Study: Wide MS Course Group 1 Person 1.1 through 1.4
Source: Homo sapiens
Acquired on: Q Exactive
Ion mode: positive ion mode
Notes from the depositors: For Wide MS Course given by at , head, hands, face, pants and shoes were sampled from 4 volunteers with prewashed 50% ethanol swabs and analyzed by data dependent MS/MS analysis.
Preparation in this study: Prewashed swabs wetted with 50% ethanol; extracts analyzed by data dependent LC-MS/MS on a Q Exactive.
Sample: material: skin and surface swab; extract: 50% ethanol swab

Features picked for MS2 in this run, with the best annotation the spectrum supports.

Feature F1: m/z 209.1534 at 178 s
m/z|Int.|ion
81.0704|1975|C6H9+
93.0704|2815|C7H9+
95.0496|2091|C6H7O+
95.0860|3630|C7H11+
99.0445|9999|C5H7O2+
107.0859|2815|C8H11+
109.0651|3574|C7H9O+
123.0806|1915|C8H11O+ loss of C5H10O
133.1012|3044|C10H13+ loss of C3H8O2
145.1011|2697|C11H13+ loss of C2H8O2
149.0598|2519|
149.0961|1963|C10H13O+ loss of C3H8O
151.0754|3012|C9H11O2+ loss of C4H10
151.1117|2107|C10H15O+ loss of C3H6O
153.0909|3010|C9H13O2+ loss of C4H8
163.1117|2895|C11H15O+ loss of C2H6O
191.1066|3247|
193.1224|1888|C12H17O2+ loss of CH4
Call: Composition C13H21O2+; not identified further.

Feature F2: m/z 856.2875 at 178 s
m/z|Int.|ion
151.0389|3554|C8H7O3+
169.0495|512|C8H9O4+
181.0494|9999|C9H9O4+
182.0529|1036|
185.0807|771|C9H13O4+
199.0598|761|C9H11O5+
325.0914|579|C15H17O8+
343.1019|473|C15H19O9+
Call: Likely formula C38H46O21 ([M+NH4]+, ion C38H50NO21+). Class: Tannins.
Possible structures for C38H46O21 [M+NH4]+ (probability): COc1cc(C(=O)OCC2OC(Oc3cc(OC)c(OC)c(OC)c3)C(O)C(O)C2O)ccc1OC1OC(COC(=O)c2cc(OC)c(O)c(OC)c2)C(O)C(O)C1O (in silico) (0.11); not listed (0.89)

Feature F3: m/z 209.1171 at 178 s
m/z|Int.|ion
81.0704|1970|C6H9+
93.0704|2866|C7H9+
95.0860|3283|C7H11+
99.0445|9999|C5H7O2+
107.0859|2881|C8H11+
109.0651|3867|C7H9O+
121.1028|2135|
123.0806|1844|C8H11O+ loss of C4H6O2
133.1013|2951|C10H13+ loss of C2H4O3
145.1011|3530|C11H13+ loss of CH2O2 + H2O
149.0598|3659|C9H9O2+ loss of C3H8O
149.0961|2417|C10H13O+ loss of C2H4O2
151.0753|3606|C9H11O2+ loss of C3H6O
151.1116|1958|C10H15O+ loss of C2H2O2
153.0909|2571|C9H13O2+ loss of C3H4O
163.1116|3359|C11H15O+ loss of CH2O2
191.1066|4284|C12H15O2+ loss of H2O
193.1223|1866|
Call: Composition C12H17O3+; not identified further.

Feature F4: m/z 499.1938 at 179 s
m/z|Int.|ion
87.0454|127|
89.0603|420|C4H9O2+
95.0505|145|
99.0454|131|
103.0405|116|
107.0505|123|
107.0869|115|
109.1026|108|
123.0453|109|
133.0862|204|C6H13O3+
137.0597|176|C8H9O2+
139.0392|274|C7H7O3+
155.0721|118|
161.0595|197|C10H9O2+
181.0494|1634|C9H9O4+
182.0529|509|
199.0631|123|
499.1931|9999|C25H32NaO9+ (precursor)
Call: Likely formula C25H32O9 ([M+Na]+, ion C25H32NaO9+). This ion alone may not settle the call.

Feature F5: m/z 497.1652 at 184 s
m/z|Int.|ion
89.0602|763|C4H9O2+
125.0599|517|C7H9O2+
133.0861|414|C6H13O3+
151.0390|9999|C8H7O3+
152.0423|989|
153.0547|597|C8H9O3+
169.0495|1384|C8H9O4+
185.0808|1495|C9H13O4+
295.0809|742|C14H15O7+
Call: Composition C23H29O12+; not identified further. Class: Tannins.

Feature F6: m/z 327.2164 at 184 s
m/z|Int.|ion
81.0705|4155|C6H9+
83.0498|4087|C5H7O+
85.0653|3984|C5H9O+
93.0704|6972|C7H9+
95.0497|5205|C6H7O+
95.0860|4116|C7H11+
99.0445|7538|C5H7O2+
105.0703|3537|C8H9+
107.0859|9999|C8H11+
109.0651|6420|C7H9O+
121.1029|3183|
123.0807|4118|C8H11O+
125.0962|9828|C8H13O+
133.0649|3447|C9H9O+
133.1029|3877|
137.0598|8783|C8H9O2+
143.1067|3142|C8H15O2+
163.0753|6908|C10H11O2+
Call: Likely formula C18H30O5 ([M+H]+, ion C18H31O5+).

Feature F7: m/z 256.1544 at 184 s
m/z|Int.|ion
95.0496|5566|C6H7O+
95.0859|7138|C7H11+
99.0445|5444|C5H7O2+
101.0600|4397|C5H9O2+
119.0872|4553|
121.1014|4426|C9H13+
133.1013|4233|C10H13+
151.1118|4157|C10H15O+
159.0804|4433|C11H11O+ loss of C2H11NO3
175.1142|4523|
179.1069|4487|C11H15O2+ loss of C2H7NO2
181.1224|4372|C11H17O2+ loss of C2H5NO2
203.1069|6157|C13H15O2+ loss of 2 H2O + NH3
213.0910|6952|
214.0944|4248|
221.1172|9999|C13H17O3+ loss of H2O + NH3
223.1327|4428|
239.1315|8046|
Call: Composition C13H22NO4+; not identified further.

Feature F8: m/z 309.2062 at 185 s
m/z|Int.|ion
85.0653|4599|C5H9O+
93.0704|5947|C7H9+
95.0860|5356|C7H11+
99.0445|9999|C5H7O2+
105.0703|4177|C8H9+
107.0858|7455|C8H11+
109.0650|6264|C7H9O+
109.1015|4787|C8H13+
119.0857|5180|C9H11+
121.1013|5034|C9H13+
123.0806|6337|C8H11O+
125.0962|7270|C8H13O+
127.0755|5263|C7H11O2+
127.1119|6391|C8H15O+
133.1012|4533|C10H13+
135.0805|5541|C9H11O+
155.1065|4985|C9H15O2+
291.2003|4553|
Call: Composition C18H29O4+; not identified further.

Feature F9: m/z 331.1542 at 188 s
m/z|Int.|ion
93.0704|1482|C7H9+
95.0506|2031|
99.0445|1870|C5H7O2+
107.0860|1600|C8H11+
109.0651|1927|C7H9O+
125.0962|1943|C8H13O+
137.0598|9706|C8H9O2+
149.0598|3405|C9H9O2+
151.0753|9999|C9H11O2+
163.0753|2473|C10H11O2+
167.0704|4704|C9H11O3+
189.0911|4104|C12H13O2+
195.0832|1678|
227.1067|3252|C15H15O2+
255.1012|3115|C16H15O3+ loss of C3H8O2
285.1117|1874|C17H17O4+ loss of C2H6O
287.1274|3676|C17H19O4+ loss of C2H4O
331.1569|2644|C19H23O5+ (precursor)
Call: Likely formula C19H22O5 ([M+H]+, ion C19H23O5+).

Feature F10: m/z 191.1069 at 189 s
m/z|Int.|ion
93.0704|1947|C7H9+ loss of C5H6O2
105.0702|5698|C8H9+ loss of C4H6O2
107.0859|2358|C8H11+ loss of C4H4O2
109.0651|9423|C7H9O+ loss of C5H6O
119.0858|2964|C9H11+ loss of C3H4O2
131.0856|3183|C10H11+ loss of C2H4O2
133.0649|2776|C9H9O+ loss of C3H6O
133.1012|6767|C10H13+ loss of C2H2O2
135.0804|1745|C9H11O+ loss of C3H4O
145.1012|8964|C11H13+ loss of CH2O2
147.1168|3315|C11H15+ loss of CO2
149.0235|1689|
149.0961|1660|C10H13O+ loss of C2H2O
161.0597|3037|C10H9O2+ loss of C2H6
163.1117|3798|C11H15O+ loss of CO
173.0961|2641|C12H13O+ loss of H2O
173.1349|2405|
191.1065|9999|C12H15O2+ (precursor)
Call: Composition C12H15O2+; not identified further.

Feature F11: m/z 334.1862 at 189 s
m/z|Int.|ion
83.0497|700|C5H7O+
83.0861|502|C6H11+
97.1016|2140|C7H13+
99.0445|631|C5H7O2+
107.0858|960|C8H11+
109.1015|518|C8H13+
111.0443|4284|C6H7O2+
125.0962|4094|C8H13O+
129.0547|754|C6H9O3+
135.0805|570|C9H11O+
153.0909|609|C9H13O2+
171.1015|1348|C9H15O3+
189.1120|6235|C9H17O4+
190.1154|773|
299.1486|9999|C15H23O6+ loss of H2O + NH3
300.1519|2231|
317.1590|3681|C15H25O7+ loss of NH3
318.1627|820|
Call: Likely formula C15H24O7 ([M+NH4]+, ion C15H28NO7+).
Possible structures for C15H24O7 [M+NH4]+ (probability): O=C(O)CCCCCCCC(=O)OC1COC2C(O)COC12 (in silico) (0.13); not listed (0.87)

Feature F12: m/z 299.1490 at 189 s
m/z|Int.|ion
83.0497|2881|C5H7O+
83.0861|2217|C6H11+
93.0704|1931|C7H9+
97.1016|7074|C7H13+
99.0444|3942|C5H7O2+
107.0858|2800|C8H11+
109.1015|2130|C8H13+
111.0443|9189|C6H7O2+
125.0962|9999|C8H13O+
137.0961|1971|C9H13O+
183.1015|4072|C10H15O3+
189.1120|9633|C9H17O4+
205.1222|2512|C13H17O2+ loss of C2H6O4
223.1327|5771|C13H19O3+ loss of C2H4O3
247.1328|3408|
265.1432|7900|
283.1534|4204|
299.1483|8193|C15H23O6+ (precursor)
Call: Composition C15H23O6+; not identified further.

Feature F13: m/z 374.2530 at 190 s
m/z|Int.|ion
81.0705|3042|C6H9+
95.0498|3203|C6H7O+
95.0860|3733|C7H11+
99.0445|8808|C5H7O2+
107.0860|4924|C8H11+
109.0651|4216|C7H9O+
111.0820|3205|
121.1028|3071|
123.0806|4069|C8H11O+
125.0963|5893|C8H13O+
127.1119|3215|C8H15O+
135.0806|3142|C9H11O+
149.0962|3244|C10H13O+
153.0910|4877|C9H13O2+
155.1088|4526|
211.1328|9999|C12H19O3+
275.2054|3154|
293.2158|4768|
Call: Likely formula C19H32O6 ([M+NH4]+, ion C19H36NO6+).

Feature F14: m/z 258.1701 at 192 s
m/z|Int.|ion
85.0290|549|C4H5O2+
86.0605|4841|C4H8NO+
87.0445|898|C4H7O2+
93.0703|849|C7H9+
95.0860|3598|C7H11+
104.0709|3681|C4H10NO2+
109.1014|1889|C8H13+
113.0600|421|C6H9O2+
119.0857|1638|C9H11+
137.0961|2468|C9H13O+
154.1225|627|C9H16NO+
155.1066|9999|C9H15O2+
156.1099|1291|
222.1487|1274|C13H20NO2+ loss of 2 H2O
225.1483|494|
240.1592|2479|C13H22NO3+ loss of H2O
241.1624|461|
258.1697|1509|C13H24NO4+ (precursor)
Call: Likely formula C13H23NO4 ([M+H]+, ion C13H24NO4+).

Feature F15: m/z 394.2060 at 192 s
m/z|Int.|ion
83.0861|2245|C6H11+
99.0445|1670|C5H7O2+
101.0612|1682|
109.0651|1544|C7H9O+
111.0443|2519|C6H7O2+
111.0807|2252|C7H11O+
125.0962|3193|C8H13O+
129.0548|1566|C6H9O3+
157.0880|1787|C11H11N+•
175.0967|3711|C8H15O4+
185.0808|2705|C9H13O4+
203.0912|2361|C9H15O5+
213.1118|9999|C11H17O4+
214.1187|1511|
231.1262|5048|C14H17NO2+•
248.1390|1658|
359.1699|8046|C17H27O8+ loss of H2O + NH3
360.1737|1965|
Call: Composition C17H32NO9+; not identified further.

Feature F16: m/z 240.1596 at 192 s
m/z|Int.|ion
84.0449|753|C4H6NO+
86.0606|1531|C4H8NO+
87.0446|1533|C4H7O2+
95.0496|566|C6H7O+
95.0860|721|C7H11+
99.0444|847|C5H7O2+
107.0858|532|C8H11+
109.1014|859|C8H13+
119.0858|572|C9H11+
123.0806|658|C8H11O+
137.0961|811|C9H13O+
154.1225|6655|C9H16NO+ loss of C4H6O2
155.1261|730|
166.0860|1088|C9H12NO2+ loss of C4H10O
194.1538|3010|C12H20NO+ loss of CH2O2
222.1487|9999|C13H20NO2+ loss of H2O
223.1518|1468|
240.1592|6259|C13H22NO3+ (precursor)
Call: Composition C13H22NO3+; not identified further.

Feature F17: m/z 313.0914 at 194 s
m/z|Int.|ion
81.0705|487|C6H9+
85.0291|506|C4H5O2+
93.0704|471|C7H9+
95.0506|437|
95.0869|452|
99.0445|475|C5H7O2+
107.0858|470|C8H11+
109.0651|616|C7H9O+
111.0443|456|C6H7O2+
111.0807|434|C7H11O+
125.0598|925|C7H9O2+
125.0962|776|C8H13O+
149.0598|967|C9H9O2+
151.0390|9999|C8H7O3+
152.0424|1058|
169.0495|916|C8H9O4+
267.1703|875|
Call: Composition C14H17O8+; not identified further.

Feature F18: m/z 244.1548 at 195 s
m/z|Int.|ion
85.0289|622|C4H5O2+
90.0555|1215|C3H8NO2+
93.0704|950|C7H9+
95.0860|3320|C7H11+
97.1016|550|C7H13+
109.1015|1749|C8H13+
119.0857|1387|C9H11+
125.0962|731|C8H13O+
137.0961|2192|C9H13O+
155.1066|9999|C9H15O2+ loss of C3H7NO2
156.1100|1194|
189.1121|561|C9H17O4+ loss of C3H5N
Call: Composition C12H22NO4+; not identified further.

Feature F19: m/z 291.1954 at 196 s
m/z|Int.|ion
93.0703|2563|C7H9+
95.0860|3142|C7H11+
99.0445|7929|C5H7O2+
101.0601|6821|C5H9O2+
105.0702|3191|C8H9+
107.0858|3215|C8H11+
109.0664|2544|
109.1015|3957|C8H13+
119.0872|2868|
123.0806|2666|C8H11O+
133.1012|4152|C10H13+
135.0805|5410|C9H11O+
137.0961|4853|C9H13O+
145.1012|3708|C11H13+
147.1168|9999|C11H15+
149.0960|2900|C10H13O+
215.1431|4008|C15H19O+ loss of C3H8O2
273.1847|3960|C18H25O2+ loss of H2O
Call: Likely formula C18H26O3 ([M+H]+, ion C18H27O3+).

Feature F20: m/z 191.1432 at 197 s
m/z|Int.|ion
105.0702|743|C8H9+ loss of C5H10O
107.0859|1239|C8H11+ loss of C5H8O
109.1015|898|C8H13+ loss of C5H6O
119.0857|633|C9H11+ loss of C4H8O
121.1013|986|C9H13+ loss of C4H6O
131.0856|412|C10H11+ loss of C3H8O
133.1012|9999|C10H13+ loss of C3H6O
134.1045|1255|
135.0805|508|C9H11O+ loss of C4H8
135.1168|1054|C10H15+ loss of C3H4O
137.0961|1737|C9H13O+ loss of C4H6
149.1325|1289|C11H17+ loss of C2H2O
173.1325|831|C13H17+ loss of H2O
175.1481|510|
191.1430|1000|C13H19O+ (precursor)
Call: Composition C13H19O+; not identified further.
Possible structures (probability): CC1=CC(=O)CC(C)(C)C1C=CC(C)O as [M+H-H2O]+ (0.04); 4-(2,6,6-Trimethylcyclohexa-1,3-dienyl)but-3-en-2-one, CC(=O)C=CC1=C(C)C=CCC1(C)C as [M+H]+ (0.04); CC(=O)C=CC1C(C)=CCC(O)C1(C)C as [M+H-H2O]+ (0.04); Megastigmatrienone, C=CC=CC1C(C)=CC(=O)CC1(C)C as [M+H]+ (0.03); not listed (0.85)

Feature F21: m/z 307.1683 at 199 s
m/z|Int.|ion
95.0496|493|C6H7O+
99.0444|640|C5H7O2+
107.0495|9999|C7H7O+
108.0528|900|
121.0649|648|C8H9O+
131.0492|7655|C9H7O+
132.0526|865|
133.0648|2654|C9H9O+
137.0961|479|C9H13O+
147.0804|1688|C10H11O+
159.0804|2104|C11H11O+
173.0960|3735|C12H13O+
174.0993|587|
187.1117|3210|C13H15O+
188.1148|488|
189.1274|638|C13H17O+
213.1272|1681|C15H17O+ loss of C6H6O
307.1689|2531|C21H23O2+ (precursor)
Call: Composition C21H23O2+; not identified further.

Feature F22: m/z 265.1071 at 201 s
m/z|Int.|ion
99.0444|649|C5H7O2+
109.0650|500|C7H9O+
117.0700|1340|C9H9+
123.0806|496|C8H11O+
145.0647|4338|C10H9O+
146.0680|571|
149.0232|668|C8H5O3+
173.0597|9999|C11H9O2+ loss of C3H8O3
174.0630|1402|
190.0623|2619|C11H10O3+•
191.0666|453|
203.0701|1626|C12H11O3+ loss of C2H6O2
205.0858|7792|C12H13O3+ loss of C2H4O2
206.0893|1219|
217.0858|5126|C13H13O3+ loss of CH4O2
218.0892|817|
235.0963|721|C13H15O4+ loss of CH2O
249.1480|464|
Call: Composition C14H17O5+; not identified further.

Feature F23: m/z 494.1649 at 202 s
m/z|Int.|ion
101.0601|914|C5H9O2+
111.0443|1986|C6H7O2+
129.0547|1050|C6H9O3+
149.0233|9999|C8H5O3+
150.0266|987|
185.0808|3464|C9H13O4+
193.0495|9330|C10H9O4+
194.0528|1110|
203.0912|2361|C9H15O5+
205.0495|581|C11H9O4+
223.0599|1697|C11H11O5+
237.0755|6171|C12H13O5+
238.0787|984|
267.0860|4357|C13H15O6+
268.0894|812|
313.1281|735|C15H21O7+
331.1382|3213|C15H23O8+
332.1422|712|
Call: Likely formula C23H24O11 ([M+NH4]+, ion C23H28NO11+).

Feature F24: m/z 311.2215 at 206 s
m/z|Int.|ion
93.0703|3005|C7H9+
99.0444|3388|C5H7O2+
99.0808|3508|C6H11O+
105.0702|4470|C8H9+
107.0858|8793|C8H11+
109.1014|4209|C8H13+
123.0806|4428|C8H11O+
125.0962|9999|C8H13O+
127.1118|8368|C8H15O+
133.1011|3449|C10H13+
155.1065|5917|C9H15O2+
165.1273|3093|C11H17O+
175.1480|6152|C13H19+
189.1272|4768|
193.1586|9774|C13H21O+
211.1690|8544|C13H23O2+
275.2001|4541|C18H27O2+ loss of 2 H2O
293.2104|4768|C18H29O3+ loss of H2O
Call: Composition C18H31O4+; not identified further.

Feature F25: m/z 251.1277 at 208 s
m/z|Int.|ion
93.0714|1310|
99.0445|1938|C5H7O2+
105.0702|1588|C8H9+
107.0871|1337|
109.0651|1181|C7H9O+
131.0856|1804|C10H11+
145.1011|3152|C11H13+
149.0981|1238|
159.0804|2013|C11H11O+ loss of C3H8O3
169.1011|1183|C13H13+ loss of CH6O4
173.0961|9999|C12H13O+ loss of C2H6O3
174.0994|1614|
187.1117|5288|C13H15O+ loss of CH2O2 + H2O
191.1066|1608|C12H15O2+ loss of C2H4O2
205.1223|1269|C13H17O2+ loss of CH2O2
215.1066|6039|C14H15O2+ loss of 2 H2O
233.1170|4140|C14H17O3+ loss of H2O
251.1306|1418|C14H19O4+ (precursor)
Call: Composition C14H19O4+; not identified further.

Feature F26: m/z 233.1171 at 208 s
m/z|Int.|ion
83.0497|1825|C5H7O+
93.0704|1483|C7H9+
95.0860|1277|C7H11+
105.0701|1671|C8H9+
107.0859|1609|C8H11+
131.0857|1976|C10H11+
145.0650|1792|C10H9O+ loss of C4H8O2
145.1030|1847|
149.0961|1175|C10H13O+ loss of C4H4O2
159.0803|1388|C11H11O+ loss of C3H6O2
171.1167|1210|C13H15+ loss of CH2O3
173.0961|9999|C12H13O+ loss of C2H4O2
174.0997|1237|
175.1117|1378|C12H15O+ loss of C2H2O2
187.1117|3667|C13H15O+ loss of CH2O2
215.1065|3725|C14H15O2+ loss of H2O
217.1231|1311|
233.1169|3166|C14H17O3+ (precursor)
Call: Composition C14H17O3+; not identified further. This ion alone may not settle the call. Co-elutes with F25, which gives this ion as a fragment: possibly formed in the source.

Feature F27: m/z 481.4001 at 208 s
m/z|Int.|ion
80.0550|709|
81.0705|926|C6H9+
87.0447|1116|C4H7O2+
89.0602|3376|
99.0444|892|C5H7O2+
102.0691|740|
107.0495|1039|C7H7O+
109.0650|681|C7H9O+
123.0440|698|C7H7O2+
123.1170|1048|C9H15+
125.0978|586|
133.0861|2043|
137.0598|1903|C8H9O2+
140.1434|4973|C9H18N+
141.1470|582|
177.1126|804|
342.2641|1208|C19H36NO4+
481.3992|9999|C28H53N2O4+ (precursor)
Call: Likely formula C28H52N2O4 ([M+H]+, ion C28H53N2O4+). Class: Fatty Acyls.
Possible structures for C28H52N2O4 [M+H]+ (probability): Bis(2,2,6,6-tetramethyl-4-piperidyl)sebacate, CC1(C)CC(OC(=O)CCCCCCCCC(=O)OC2CC(C)(C)NC(C)(C)C2)CC(C)(C)N1 (0.16); CC1(C)CC(OC(=O)C(CCCCCCCC(=O)O)C2CC(C)(C)NC(C)(C)C2)CC(C)(C)N1 (0.04); bis(2,2,4,6-tetramethylpiperidin-4-yl) decanedioate, CC1CC(C)(OC(=O)CCCCCCCCC(=O)OC2(C)CC(C)NC(C)(C)C2)CC(C)(C)N1 (0.03); bis(2,2,6,6-tetramethylpiperidin-3-yl) decanedioate, CC1(C)CCC(OC(=O)CCCCCCCCC(=O)OC2CCC(C)(C)NC2(C)C)C(C)(C)N1 (0.03); not listed (0.74)

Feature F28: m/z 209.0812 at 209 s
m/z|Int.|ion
79.0548|1677|C6H7+
81.0704|1843|C6H9+
93.0703|3867|C7H9+
95.0496|2041|C6H7O+
95.0860|3640|C7H11+
99.0445|2597|C5H7O2+
105.0338|2350|C7H5O+
106.0416|3008|C7H6O+•
107.0858|3481|C8H11+
121.0649|4497|C8H9O+ loss of C3H4O3
125.0598|1878|C7H9O2+ loss of C4H4O2
133.1012|1911|
135.1168|4260|
145.1011|2619|
149.0597|9999|C9H9O2+ loss of C2H4O2
153.0909|3195|C9H13O2+ loss of C2O2
163.1116|3874|
177.0545|2301|C10H9O3+ loss of CH4O
Call: Composition C11H13O4+; not identified further.

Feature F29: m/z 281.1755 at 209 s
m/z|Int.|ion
81.0705|2014|C6H9+
93.0703|2262|C7H9+
99.0445|3986|C5H7O2+
107.0495|5371|C7H7O+
107.0871|2180|
109.0652|2154|C7H9O+
123.0807|2240|C8H11O+
125.0964|2054|C8H13O+
127.1119|9999|C8H15O+
131.0856|2032|C10H11+
135.0822|2037|
155.1066|6093|C9H15O2+
159.0804|2397|
177.0911|4809|C11H13O2+
195.1044|2690|
245.1539|4077|C16H21O2+ loss of 2 H2O
263.1683|2484|
281.1744|2127|C16H25O4+ (precursor)
Call: Likely formula C16H24O4 ([M+H]+, ion C16H25O4+).
